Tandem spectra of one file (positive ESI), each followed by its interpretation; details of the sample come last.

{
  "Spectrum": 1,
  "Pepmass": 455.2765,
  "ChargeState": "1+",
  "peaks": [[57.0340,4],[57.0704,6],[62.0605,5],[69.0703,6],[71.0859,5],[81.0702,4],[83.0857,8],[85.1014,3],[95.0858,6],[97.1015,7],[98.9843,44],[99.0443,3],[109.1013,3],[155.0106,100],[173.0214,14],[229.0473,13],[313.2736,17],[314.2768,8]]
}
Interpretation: Ion C21H44O8P+, likely [M+H]+ of C21H43O8P; structure open. Class: Glycerophospholipids. Observed at 370 s.
Assigned peaks: 57.0340 C3H5O+; 57.0704 C4H9+; 69.0703 C5H9+; 71.0859 C5H11+; 81.0702 C6H9+; 83.0857 C6H11+; 95.0858 C7H11+; 97.1015 C7H13+; 98.9843 H4O4P+; 155.0106 C3H8O5P+; 173.0214 C3H10O6P+; 229.0473 C6H14O7P+; 313.2736 C19H37O3+

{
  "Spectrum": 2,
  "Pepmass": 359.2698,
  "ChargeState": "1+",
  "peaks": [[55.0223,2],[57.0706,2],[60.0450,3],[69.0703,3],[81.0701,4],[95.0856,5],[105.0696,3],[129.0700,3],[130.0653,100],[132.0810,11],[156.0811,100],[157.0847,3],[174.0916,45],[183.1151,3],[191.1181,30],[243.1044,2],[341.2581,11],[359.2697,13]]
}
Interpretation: Ion C22H35N2O2+, likely [M+H]+ of C22H34N2O2; structure open. Observed at 369 s.
Assigned peaks: 95.0856 C7H11+; 130.0653 C9H8N+; 132.0810 C9H10N+; 156.0811 C11H10N+; 174.0916 C11H12NO+; 191.1181 C11H15N2O+; 341.2581 C22H33N2O+; 359.2697 C22H35N2O2+ (precursor)
Structure candidates for C22H34N2O2 [M+H]+, most likely first: CCCCCCCCCCC(=O)NC(CO)Cc1c[nH]c2ccccc12 (in silico) 21%; something else 79%

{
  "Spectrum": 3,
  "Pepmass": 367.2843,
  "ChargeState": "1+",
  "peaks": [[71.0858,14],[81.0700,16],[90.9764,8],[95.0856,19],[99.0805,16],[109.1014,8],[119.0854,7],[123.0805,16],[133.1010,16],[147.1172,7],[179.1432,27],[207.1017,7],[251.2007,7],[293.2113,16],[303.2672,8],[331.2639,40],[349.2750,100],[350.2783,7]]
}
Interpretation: Ion C22H39O4+, likely [M+H]+ of C22H38O4; structure open. Observed at 381 s.
Assigned peaks: 71.0858 C5H11+; 81.0700 C6H9+; 95.0856 C7H11+; 99.0805 C6H11O+; 109.1014 C8H13+; 119.0854 C9H11+; 123.0805 C8H11O+; 133.1010 C10H13+; 147.1172 C11H15+; 179.1432 C12H19O+; 251.2007 C16H27O2+; 293.2113 C18H29O3+; 303.2672 C21H35O+; 331.2639 C22H35O2+; 349.2750 C22H37O3+

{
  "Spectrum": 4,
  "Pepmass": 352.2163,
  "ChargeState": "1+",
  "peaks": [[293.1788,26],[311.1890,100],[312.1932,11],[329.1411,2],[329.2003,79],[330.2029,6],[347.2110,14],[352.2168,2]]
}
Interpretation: No confident match or formula. Observed at 372 s.

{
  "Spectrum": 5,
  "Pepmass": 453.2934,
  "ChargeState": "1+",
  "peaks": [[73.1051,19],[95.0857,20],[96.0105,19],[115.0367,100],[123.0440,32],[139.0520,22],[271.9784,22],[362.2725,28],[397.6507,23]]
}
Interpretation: No annotation. Observed at 396 s.

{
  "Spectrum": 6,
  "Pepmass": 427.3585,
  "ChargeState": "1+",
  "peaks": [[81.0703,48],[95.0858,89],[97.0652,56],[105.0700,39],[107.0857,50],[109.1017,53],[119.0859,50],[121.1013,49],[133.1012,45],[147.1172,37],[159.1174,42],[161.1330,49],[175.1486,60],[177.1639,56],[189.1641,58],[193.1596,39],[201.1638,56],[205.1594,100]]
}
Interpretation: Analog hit: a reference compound | CC(=CCCC(C)C1CCC2(C)C3=CCC4C(C)(C)C(=O)CCC4(C)C3CCC12C)C(=O)O | [M+H]+ | delta -27.9949 | -CO. Likely C29H46O2, observed as [M+H]+. Treat the relationship as a lead only. Observed at 382 s.
Assigned peaks: 81.0703 C6H9+; 95.0858 C7H11+; 105.0700 C8H9+; 107.0857 C8H11+; 109.1017 C8H13+; 119.0859 C9H11+; 121.1013 C9H13+; 133.1012 C10H13+; 147.1172 C11H15+; 159.1174 C12H15+; 161.1330 C12H17+; 175.1486 C13H19+; 177.1639 C13H21+; 189.1641 C14H21+; 193.1596 C13H21O+; 201.1638 C15H21+; 205.1594 C14H21O+

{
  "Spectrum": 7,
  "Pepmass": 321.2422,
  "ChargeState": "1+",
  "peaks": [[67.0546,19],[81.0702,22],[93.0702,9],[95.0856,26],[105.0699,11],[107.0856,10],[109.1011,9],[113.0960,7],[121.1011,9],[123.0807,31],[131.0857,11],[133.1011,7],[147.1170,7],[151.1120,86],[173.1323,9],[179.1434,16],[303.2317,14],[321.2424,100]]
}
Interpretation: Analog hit: FA 18:4 ethyl ester | [M+H]+ | delta +15.9949 | +O. Likely C20H32O3, observed as [M+H]+. The formula is firmer than the structure. Observed at 383 s.
Assigned peaks: 67.0546 C5H7+; 81.0702 C6H9+; 93.0702 C7H9+; 95.0856 C7H11+; 105.0699 C8H9+; 107.0856 C8H11+; 109.1011 C8H13+; 113.0960 C7H13O+; 121.1011 C9H13+; 123.0807 C8H11O+; 131.0857 C10H11+; 133.1011 C10H13+; 147.1170 C11H15+; 151.1120 C10H15O+; 173.1323 C13H17+; 179.1434 C12H19O+; 321.2424 C20H33O3+ (precursor)

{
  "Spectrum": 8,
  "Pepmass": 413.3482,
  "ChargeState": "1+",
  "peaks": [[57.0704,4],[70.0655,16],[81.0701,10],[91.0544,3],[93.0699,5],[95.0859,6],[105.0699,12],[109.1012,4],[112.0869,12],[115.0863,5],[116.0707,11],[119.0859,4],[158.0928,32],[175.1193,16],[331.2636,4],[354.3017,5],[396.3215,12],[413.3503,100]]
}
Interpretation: Level 3: C22H44N4O3 | [M+H]+ | C16:0 N-Acyl Arginine or isomer | CCCCCCCCCCCCCCCC(=O)NC(CCCNC(=N)N)C(=O)O Chain, branch and double-bond positions are not determined. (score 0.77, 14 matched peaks). Observed at 364 s.
Assigned peaks: 57.0704 C4H9+; 70.0655 C4H8N+; 81.0701 C6H9+; 95.0859 C7H11+; 109.1012 C8H13+; 112.0869 C5H10N3+; 115.0863 C5H11N2O+; 116.0707 C5H10NO2+; 158.0928 C6H12N3O2+; 175.1193 C6H15N4O2+; 354.3017 C21H40NO3+; 396.3215 C22H42N3O3+; 413.3503 C22H45N4O3+ (precursor)

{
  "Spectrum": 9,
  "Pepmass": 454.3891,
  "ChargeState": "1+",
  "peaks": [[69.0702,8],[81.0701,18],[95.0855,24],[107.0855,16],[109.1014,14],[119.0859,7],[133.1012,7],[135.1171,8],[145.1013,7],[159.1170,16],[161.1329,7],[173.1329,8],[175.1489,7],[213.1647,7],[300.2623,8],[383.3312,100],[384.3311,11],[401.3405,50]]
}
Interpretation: [M+NH4]+ of C27H48O4: 5beta-cholestane-3alpha,7alpha,12alpha,26-tetrol, CC(CO)CCCC(C)C1CCC2C3C(O)CC4CC(O)CCC4(C)C3CC(O)C12C, or an isomer much like it. Class: Steroids and steroid derivatives. Observed at 360 s.
Assigned peaks: 69.0702 C5H9+; 81.0701 C6H9+; 95.0855 C7H11+; 107.0855 C8H11+; 109.1014 C8H13+; 119.0859 C9H11+; 133.1012 C10H13+; 135.1171 C10H15+; 145.1013 C11H13+; 159.1170 C12H15+; 161.1329 C12H17+; 173.1329 C13H17+; 175.1489 C13H19+; 213.1647 C16H21+; 383.3312 C27H43O+; 401.3405 C27H45O2+
Structure candidates for C27H48O4 [M+NH4]+, most likely first: 5beta-cholestane-3alpha,7alpha,12alpha,26-tetrol, CC(CO)CCCC(C)C1CCC2C3C(O)CC4CC(O)CCC4(C)C3CC(O)C12C 41%; 5beta-Cholestane-3alpha,7alpha,12alpha,23-tetrol, CC(C)CC(O)CC(C)C1CCC2C3C(O)CC4CC(O)CCC4(C)C3CC(O)C12C 5%; Cholestane-3,7,12,25-tetrol, CC(CCCC(C)(C)O)C1CCC2C3C(O)CC4CC(O)CCC4(C)C3CC(O)C12C 4%; 5alpha-Cholestane-3alpha,7alpha,16alpha,26-tetrol, CC(CO)CCCC(C)C1C(O)CC2C3C(O)CC4CC(O)CCC4(C)C3CCC21C 4%; 5beta-cholestane-3alpha,7alpha,12alpha,24-tetrol, CC(C)C(O)CCC(C)C1CCC2C3C(O)CC4CC(O)CCC4(C)C3CC(O)C12C 3%; something else 43%

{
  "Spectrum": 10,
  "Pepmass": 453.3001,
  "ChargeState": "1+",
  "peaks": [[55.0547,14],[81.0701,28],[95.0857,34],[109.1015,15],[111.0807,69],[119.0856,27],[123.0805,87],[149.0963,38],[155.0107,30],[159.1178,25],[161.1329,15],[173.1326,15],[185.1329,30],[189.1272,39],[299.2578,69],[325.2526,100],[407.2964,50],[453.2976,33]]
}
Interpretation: Ion C29H41O4+, likely [M+H]+ of C29H40O4; structure open. Observed at 363 s.
Assigned peaks: 55.0547 C4H7+; 81.0701 C6H9+; 95.0857 C7H11+; 109.1015 C8H13+; 111.0807 C7H11O+; 119.0856 C9H11+; 123.0805 C8H11O+; 149.0963 C10H13O+; 159.1178 C12H15+; 161.1329 C12H17+; 173.1326 C13H17+; 185.1329 C14H17+; 189.1272 C13H17O+; 299.2578 C18H35O3+; 325.2526 C23H33O+; 407.2964 C28H39O2+; 453.2976 C29H41O4+ (precursor)

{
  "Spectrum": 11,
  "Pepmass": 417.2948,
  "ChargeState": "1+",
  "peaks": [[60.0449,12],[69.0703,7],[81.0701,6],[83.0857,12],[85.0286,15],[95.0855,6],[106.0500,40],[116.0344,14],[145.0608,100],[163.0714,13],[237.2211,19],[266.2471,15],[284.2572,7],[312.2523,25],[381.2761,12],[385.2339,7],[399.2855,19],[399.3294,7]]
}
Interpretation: Ion C21H41N2O6+, likely [M+H]+ of C21H40N2O6; structure open. Observed at 362 s.
Assigned peaks: 60.0449 C2H6NO+; 69.0703 C5H9+; 81.0701 C6H9+; 83.0857 C6H11+; 85.0286 C4H5O2+; 95.0855 C7H11+; 106.0500 C3H8NO3+; 116.0344 C4H6NO3+; 145.0608 C5H9N2O3+; 163.0714 C5H11N2O4+; 237.2211 C16H29O+; 266.2471 C17H32NO+; 284.2572 C17H34NO2+; 312.2523 C18H34NO3+; 381.2761 C21H37N2O4+; 399.2855 C21H39N2O5+
Structure candidates for C21H40N2O6 [M+H]+, most likely first: CCCCCCCCCCCCCC(O)CC(=O)NCC(=O)NC(CO)C(=O)O (in silico) 15%; CC(C)CCCCCCCCCCC(O)CC(=O)NCC(=O)NC(CO)C(=O)O (in silico) 6%; something else 79%

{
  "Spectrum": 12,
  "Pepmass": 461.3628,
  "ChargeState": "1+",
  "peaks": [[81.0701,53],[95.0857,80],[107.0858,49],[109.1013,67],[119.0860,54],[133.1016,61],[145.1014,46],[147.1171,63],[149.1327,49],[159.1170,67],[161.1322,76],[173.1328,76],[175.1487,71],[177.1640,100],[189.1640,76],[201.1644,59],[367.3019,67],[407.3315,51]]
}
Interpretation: Ion C29H49O4+, likely [M+H]+ of C29H48O4; structure open. Observed at 362 s.
Assigned peaks: 81.0701 C6H9+; 95.0857 C7H11+; 107.0858 C8H11+; 109.1013 C8H13+; 119.0860 C9H11+; 133.1016 C10H13+; 145.1014 C11H13+; 147.1171 C11H15+; 149.1327 C11H17+; 159.1170 C12H15+; 161.1322 C12H17+; 173.1328 C13H17+; 175.1487 C13H19+; 177.1640 C13H21+; 189.1640 C14H21+; 201.1644 C15H21+; 367.3019 C26H39O+; 407.3315 C29H43O+

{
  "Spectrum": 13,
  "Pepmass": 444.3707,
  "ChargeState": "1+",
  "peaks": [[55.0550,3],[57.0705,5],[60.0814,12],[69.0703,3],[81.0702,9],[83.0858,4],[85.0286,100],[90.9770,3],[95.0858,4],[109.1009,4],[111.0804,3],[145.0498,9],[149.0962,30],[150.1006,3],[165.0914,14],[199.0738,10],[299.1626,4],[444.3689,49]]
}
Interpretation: Level 3: CAR 18:0;O | C25H49NO5 | [M+H]+. Observed at 396 s.
Assigned peaks: 57.0705 C4H9+; 60.0814 C3H10N+; 81.0702 C6H9+; 85.0286 C4H5O2+; 95.0858 C7H11+; 109.1009 C8H13+; 145.0498 C6H9O4+; 149.0962 C10H13O+; 165.0914 C10H13O2+; 444.3689 C25H50NO5+ (precursor)

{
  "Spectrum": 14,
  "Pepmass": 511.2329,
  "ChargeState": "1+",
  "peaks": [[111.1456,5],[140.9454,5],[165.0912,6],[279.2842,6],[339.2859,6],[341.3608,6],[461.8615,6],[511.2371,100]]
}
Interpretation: No annotation. Observed at 387 s.

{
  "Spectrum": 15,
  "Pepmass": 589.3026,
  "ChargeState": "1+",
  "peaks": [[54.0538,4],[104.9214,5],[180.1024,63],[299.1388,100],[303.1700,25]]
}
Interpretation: Composition C33H41N4O6+; not identified further. Observed at 390 s.
Assigned peaks: 180.1024 C10H14NO2+; 299.1388 C17H19N2O3+; 303.1700 C17H23N2O3+

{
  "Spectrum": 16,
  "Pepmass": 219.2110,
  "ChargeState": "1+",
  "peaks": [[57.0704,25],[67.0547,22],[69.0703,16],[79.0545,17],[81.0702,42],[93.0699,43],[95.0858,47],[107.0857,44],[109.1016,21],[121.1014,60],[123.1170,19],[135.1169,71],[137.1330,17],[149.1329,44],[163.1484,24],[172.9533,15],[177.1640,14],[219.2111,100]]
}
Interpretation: Composition C16H27+; not identified further. Observed at 372 s.
Assigned peaks: 57.0704 C4H9+; 67.0547 C5H7+; 69.0703 C5H9+; 79.0545 C6H7+; 81.0702 C6H9+; 93.0699 C7H9+; 95.0858 C7H11+; 107.0857 C8H11+; 109.1016 C8H13+; 121.1014 C9H13+; 123.1170 C9H15+; 135.1169 C10H15+; 137.1330 C10H17+; 149.1329 C11H17+; 163.1484 C12H19+; 177.1640 C13H21+; 219.2111 C16H27+ (precursor)

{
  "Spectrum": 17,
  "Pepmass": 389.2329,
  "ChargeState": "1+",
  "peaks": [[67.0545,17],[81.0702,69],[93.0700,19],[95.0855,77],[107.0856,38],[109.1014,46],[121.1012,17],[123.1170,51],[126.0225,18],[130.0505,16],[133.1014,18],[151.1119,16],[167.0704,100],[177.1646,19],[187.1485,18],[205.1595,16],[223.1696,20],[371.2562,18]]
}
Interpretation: Composition C23H33O5+; not identified further. Observed at 358 s.
Assigned peaks: 67.0545 C5H7+; 81.0702 C6H9+; 93.0700 C7H9+; 95.0855 C7H11+; 107.0856 C8H11+; 109.1014 C8H13+; 121.1012 C9H13+; 123.1170 C9H15+; 133.1014 C10H13+; 151.1119 C10H15O+; 167.0704 C9H11O3+; 177.1646 C13H21+; 187.1485 C14H19+; 205.1595 C14H21O+; 223.1696 C14H23O2+

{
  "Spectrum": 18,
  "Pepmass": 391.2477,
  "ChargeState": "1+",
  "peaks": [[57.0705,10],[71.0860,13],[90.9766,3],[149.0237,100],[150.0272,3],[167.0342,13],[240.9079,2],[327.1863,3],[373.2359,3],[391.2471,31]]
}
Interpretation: Formula C23H34O5 ([M+H]+), rings plus double bonds: 7. No structure assigned. Observed at 391 s.
Assigned peaks: 57.0705 C4H9+; 71.0860 C5H11+; 149.0237 C8H5O3+; 167.0342 C8H7O4+; 391.2471 C23H35O5+ (precursor)

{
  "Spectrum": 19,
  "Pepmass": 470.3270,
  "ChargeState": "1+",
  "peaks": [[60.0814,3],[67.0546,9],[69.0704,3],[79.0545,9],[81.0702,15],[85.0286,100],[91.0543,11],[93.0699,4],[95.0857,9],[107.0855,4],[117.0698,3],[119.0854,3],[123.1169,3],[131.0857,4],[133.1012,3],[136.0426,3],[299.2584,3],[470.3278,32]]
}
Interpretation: Composition C29H44NO4+; not identified further. Observed at 382 s.
Assigned peaks: 67.0546 C5H7+; 79.0545 C6H7+; 81.0702 C6H9+; 85.0286 C4H5O2+; 91.0543 C7H7+; 93.0699 C7H9+; 95.0857 C7H11+; 107.0855 C8H11+; 131.0857 C10H11+; 470.3278 C29H44NO4+ (precursor)

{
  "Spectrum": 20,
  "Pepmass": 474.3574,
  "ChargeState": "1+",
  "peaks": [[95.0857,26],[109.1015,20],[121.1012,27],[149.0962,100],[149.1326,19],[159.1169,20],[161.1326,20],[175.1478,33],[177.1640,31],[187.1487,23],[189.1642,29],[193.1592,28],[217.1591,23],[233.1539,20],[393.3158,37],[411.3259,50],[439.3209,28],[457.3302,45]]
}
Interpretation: Composition C29H48NO4+; not identified further. Observed at 364 s.
Assigned peaks: 95.0857 C7H11+; 109.1015 C8H13+; 121.1012 C9H13+; 149.0962 C10H13O+; 149.1326 C11H17+; 159.1169 C12H15+; 161.1326 C12H17+; 175.1478 C13H19+; 177.1640 C13H21+; 187.1487 C14H19+; 189.1642 C14H21+; 193.1592 C13H21O+; 217.1591 C15H21O+; 233.1539 C15H21O2+; 393.3158 C28H41O+; 411.3259 C28H43O2+; 439.3209 C29H43O3+; 457.3302 C29H45O4+

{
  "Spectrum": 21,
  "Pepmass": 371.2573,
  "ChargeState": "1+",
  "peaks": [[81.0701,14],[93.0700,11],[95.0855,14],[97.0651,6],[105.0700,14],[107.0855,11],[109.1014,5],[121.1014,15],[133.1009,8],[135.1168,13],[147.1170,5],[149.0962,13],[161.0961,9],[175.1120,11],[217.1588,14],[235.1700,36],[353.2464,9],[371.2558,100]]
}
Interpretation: Level 3: C24H34O3 | [M+H]+ | CC(CCC(=O)O)C1CCC2C3=CC=C4CC(=O)CCC4(C)C3CCC21C or isomer. Observed at 366 s.
Assigned peaks: 95.0855 C7H11+; 97.0651 C6H9O+; 105.0700 C8H9+; 107.0855 C8H11+; 121.1014 C9H13+; 133.1009 C10H13+; 135.1168 C10H15+; 147.1170 C11H15+; 149.0962 C10H13O+; 161.0961 C11H13O+; 175.1120 C12H15O+; 217.1588 C15H21O+; 235.1700 C15H23O2+; 353.2464 C24H33O2+; 371.2558 C24H35O3+ (precursor)

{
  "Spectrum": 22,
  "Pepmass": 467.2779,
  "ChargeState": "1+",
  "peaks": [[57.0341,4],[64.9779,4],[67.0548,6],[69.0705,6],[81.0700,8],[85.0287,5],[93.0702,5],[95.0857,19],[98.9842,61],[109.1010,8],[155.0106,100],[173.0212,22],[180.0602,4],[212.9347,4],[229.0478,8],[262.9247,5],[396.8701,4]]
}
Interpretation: Ion C22H44O8P+, likely [M+H]+ of C22H43O8P; structure open. Class: Glycerophospholipids. Observed at 369 s.
Assigned peaks: 67.0548 C5H7+; 69.0705 C5H9+; 81.0700 C6H9+; 85.0287 C4H5O2+; 93.0702 C7H9+; 95.0857 C7H11+; 98.9842 H4O4P+; 109.1010 C8H13+; 155.0106 C3H8O5P+; 173.0212 C3H10O6P+; 229.0478 C6H14O7P+

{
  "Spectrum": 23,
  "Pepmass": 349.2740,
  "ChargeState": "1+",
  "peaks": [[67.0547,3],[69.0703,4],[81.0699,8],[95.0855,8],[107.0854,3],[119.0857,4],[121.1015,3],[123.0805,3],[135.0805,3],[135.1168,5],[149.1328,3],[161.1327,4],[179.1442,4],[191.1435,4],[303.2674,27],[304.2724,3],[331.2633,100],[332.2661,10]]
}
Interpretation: Composition C22H37O3+; not identified further. Observed at 357 s.
Assigned peaks: 81.0699 C6H9+; 95.0855 C7H11+; 135.1168 C10H15+; 303.2674 C21H35O+; 331.2633 C22H35O2+

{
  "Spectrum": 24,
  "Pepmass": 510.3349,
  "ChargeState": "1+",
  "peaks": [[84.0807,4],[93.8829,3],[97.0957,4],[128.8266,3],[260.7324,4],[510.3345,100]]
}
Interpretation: No confident match or formula. Observed at 384 s.

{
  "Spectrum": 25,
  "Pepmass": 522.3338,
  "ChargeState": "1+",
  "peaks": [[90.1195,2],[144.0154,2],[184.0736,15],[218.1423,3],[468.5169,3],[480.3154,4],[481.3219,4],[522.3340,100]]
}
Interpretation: Unassigned. Observed at 379 s.

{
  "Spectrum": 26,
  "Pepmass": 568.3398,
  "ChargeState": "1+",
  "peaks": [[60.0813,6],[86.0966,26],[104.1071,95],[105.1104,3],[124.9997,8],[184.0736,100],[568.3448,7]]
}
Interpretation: Lipid: LPC 22:6 (C30H50NO7P, [M+H]+). Observed at 362 s.
Assigned peaks: 60.0813 C3H10N+; 86.0966 C5H12N+; 104.1071 C5H14NO+; 124.9997 C2H6O4P+; 184.0736 C5H15NO4P+; 568.3448 C30H51NO7P+ (precursor)

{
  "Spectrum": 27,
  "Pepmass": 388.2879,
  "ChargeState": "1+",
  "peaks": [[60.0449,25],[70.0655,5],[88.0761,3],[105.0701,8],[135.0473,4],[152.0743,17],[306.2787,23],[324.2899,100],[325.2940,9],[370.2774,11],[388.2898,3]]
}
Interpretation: Best formula C21H41NO3S as [M+H]+; not identified further. Observed at 367 s.
Assigned peaks: 60.0449 C2H6NO+; 70.0655 C4H8N+; 105.0701 C8H9+; 135.0473 C5H11O2S+; 152.0743 C5H14NO2S+; 306.2787 C20H36NO+; 324.2899 C20H38NO2+; 370.2774 C21H40NO2S+; 388.2898 C21H42NO3S+ (precursor)

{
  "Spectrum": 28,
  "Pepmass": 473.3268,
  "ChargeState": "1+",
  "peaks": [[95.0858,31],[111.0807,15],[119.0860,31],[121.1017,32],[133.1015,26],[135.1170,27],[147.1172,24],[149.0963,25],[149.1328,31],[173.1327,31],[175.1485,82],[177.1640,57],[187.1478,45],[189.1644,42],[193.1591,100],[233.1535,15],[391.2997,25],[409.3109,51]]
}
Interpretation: Ion C29H45O5+, likely [M+H]+ of C29H44O5; structure open. Observed at 368 s.
Assigned peaks: 95.0858 C7H11+; 111.0807 C7H11O+; 119.0860 C9H11+; 121.1017 C9H13+; 133.1015 C10H13+; 135.1170 C10H15+; 147.1172 C11H15+; 149.0963 C10H13O+; 149.1328 C11H17+; 173.1327 C13H17+; 175.1485 C13H19+; 177.1640 C13H21+; 187.1478 C14H19+; 189.1644 C14H21+; 193.1591 C13H21O+; 233.1535 C15H21O2+; 391.2997 C28H39O+; 409.3109 C28H41O2+

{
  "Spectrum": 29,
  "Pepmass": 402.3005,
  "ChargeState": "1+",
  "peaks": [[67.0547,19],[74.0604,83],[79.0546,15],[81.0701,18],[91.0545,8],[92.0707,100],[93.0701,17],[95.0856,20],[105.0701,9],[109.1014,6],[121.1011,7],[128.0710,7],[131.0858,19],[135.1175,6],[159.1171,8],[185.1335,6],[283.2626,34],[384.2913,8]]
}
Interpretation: Composition C25H40NO3+; not identified further. Observed at 398 s.
Assigned peaks: 67.0547 C5H7+; 74.0604 C3H8NO+; 79.0546 C6H7+; 81.0701 C6H9+; 91.0545 C7H7+; 92.0707 C3H10NO2+; 93.0701 C7H9+; 95.0856 C7H11+; 105.0701 C8H9+; 109.1014 C8H13+; 121.1011 C9H13+; 128.0710 C6H10NO2+; 131.0858 C10H11+; 135.1175 C10H15+; 159.1171 C12H15+; 185.1335 C14H17+; 283.2626 C18H35O2+; 384.2913 C25H38NO2+
